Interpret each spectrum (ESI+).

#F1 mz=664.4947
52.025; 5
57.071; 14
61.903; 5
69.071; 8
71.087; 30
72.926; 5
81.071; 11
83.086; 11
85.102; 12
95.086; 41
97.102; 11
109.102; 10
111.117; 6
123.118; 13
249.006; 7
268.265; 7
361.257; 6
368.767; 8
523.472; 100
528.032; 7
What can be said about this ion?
phosphatidylethanolamine; PE 30:0; C35H70NO8P; [M+H]+. Only the total of carbons and double bonds is known. Retention 87.5 min.
Peaks: 57.071: C4H9+; 69.071: C5H9+; 71.087: C5H11+; 81.071: C6H9+; 83.086: C6H11+; 85.102: C6H13+; 95.086: C7H11+; 97.102: C7H13+; 109.102: C8H13+; 111.117: C8H15+; 123.118: C9H15+; 268.265: C17H34NO+

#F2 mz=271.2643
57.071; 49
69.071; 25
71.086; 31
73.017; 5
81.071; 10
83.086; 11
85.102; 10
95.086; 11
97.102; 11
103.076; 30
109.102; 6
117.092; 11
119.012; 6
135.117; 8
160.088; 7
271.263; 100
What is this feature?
Likely formula C17H34O2 ([M+H]+, ion C17H35O2+). Likely class: Fatty Acyls. Retention 87.5 min.
Candidates for C17H34O2 [M+H]+, with the chance of each: Methyl hexadecanoate, CCCCCCCCCCCCCCCC(=O)OC 0.37; something else 0.63
Peaks: 57.071: C4H9+; 69.071: C5H9+; 71.086: C5H11+; 81.071: C6H9+; 83.086: C6H11+; 85.102: C6H13+; 95.086: C7H11+; 97.102: C7H13+; 103.076: C5H11O2+; 109.102: C8H13+; 117.092: C6H13O2+; 271.263: C17H35O2+ precursor

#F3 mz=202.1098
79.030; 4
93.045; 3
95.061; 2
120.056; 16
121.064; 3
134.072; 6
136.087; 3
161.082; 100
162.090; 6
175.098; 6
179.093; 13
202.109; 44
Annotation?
Ion formula C10H12N5+; adduct and structure open. Retention 87.5 min.
Peaks: 79.030: C4H3N2+; 120.056: C6H6N3+ (loss of C4H6N2); 134.072: C7H8N3+ (loss of C3H4N2); 161.082: C8H9N4+ (loss of C2H3N); 175.098: C9H11N4+ (loss of HCN); 202.109: C10H12N5+ precursor

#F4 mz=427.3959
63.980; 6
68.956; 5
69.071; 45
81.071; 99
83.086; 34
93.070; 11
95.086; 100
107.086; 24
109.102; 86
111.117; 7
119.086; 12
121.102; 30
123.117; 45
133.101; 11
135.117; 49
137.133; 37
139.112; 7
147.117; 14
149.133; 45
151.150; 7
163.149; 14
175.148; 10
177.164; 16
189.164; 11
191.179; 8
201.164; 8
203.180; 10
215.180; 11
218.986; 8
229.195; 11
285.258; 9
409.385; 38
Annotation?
Likely formula C30H50O ([M+H]+, ion C30H51O+). Likely class: Prenol lipids. Retention 87.5 min.
Candidates for C30H50O [M+H]+, with the chance of each: Friedelin, CC1C(=O)CCC2C1(C)CCC1C2(C)CCC2(C)C3CC(C)(C)CCC3(C)CCC12C 0.48; Germanicol, CC1(C)C=C2C3CCC4C5(C)CCC(O)C(C)(C)C5CCC4(C)C3(C)CCC2(C)CC1 0.08; CC1C(=O)CCC2C1(C)CCC1(C)C3(C)CCC4(C)CCC(C)(C)CC4C3CCC21C 0.05; CC1CC(C)(C)CC2C1CCC1(C)C3CCC4(C)C(C)C(=O)CCC4C3(C)CCC21C 0.03; something else 0.36
Peaks: 69.071: C5H9+; 81.071: C6H9+; 83.086: C6H11+; 93.070: C7H9+; 95.086: C7H11+; 107.086: C8H11+; 109.102: C8H13+; 111.117: C8H15+; 119.086: C9H11+; 121.102: C9H13+; 123.117: C9H15+; 133.101: C10H13+; 135.117: C10H15+; 137.133: C10H17+; 139.112: C9H15O+; 147.117: C11H15+; 149.133: C11H17+; 151.150: C11H19+; 163.149: C12H19+; 177.164: C13H21+; 189.164: C14H21+; 201.164: C15H21+; 203.180: C15H23+; 215.180: C16H23+; 409.385: C30H49+ (loss of H2O)

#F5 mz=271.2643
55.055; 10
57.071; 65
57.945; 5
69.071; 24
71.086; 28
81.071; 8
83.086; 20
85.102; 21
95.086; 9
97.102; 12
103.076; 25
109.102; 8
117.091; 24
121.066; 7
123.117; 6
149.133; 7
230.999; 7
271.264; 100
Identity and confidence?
Likely formula C17H34O2 ([M+H]+, ion C17H35O2+). Likely class: Fatty Acyls. Retention 87.5 min.
Peaks: 55.055: C4H7+; 57.071: C4H9+; 69.071: C5H9+; 71.086: C5H11+; 81.071: C6H9+; 83.086: C6H11+; 85.102: C6H13+; 95.086: C7H11+; 97.102: C7H13+; 103.076: C5H11O2+; 109.102: C8H13+; 117.091: C6H13O2+; 123.117: C9H15+; 149.133: C11H17+; 271.264: C17H35O2+ precursor

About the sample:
Organism or sample type: Streptomyces coelicolor
Acquired on: Diones UltiMate 3000
Preparation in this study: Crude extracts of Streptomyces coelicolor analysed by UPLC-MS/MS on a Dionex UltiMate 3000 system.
Study: Streptomyces data August 2019
Repository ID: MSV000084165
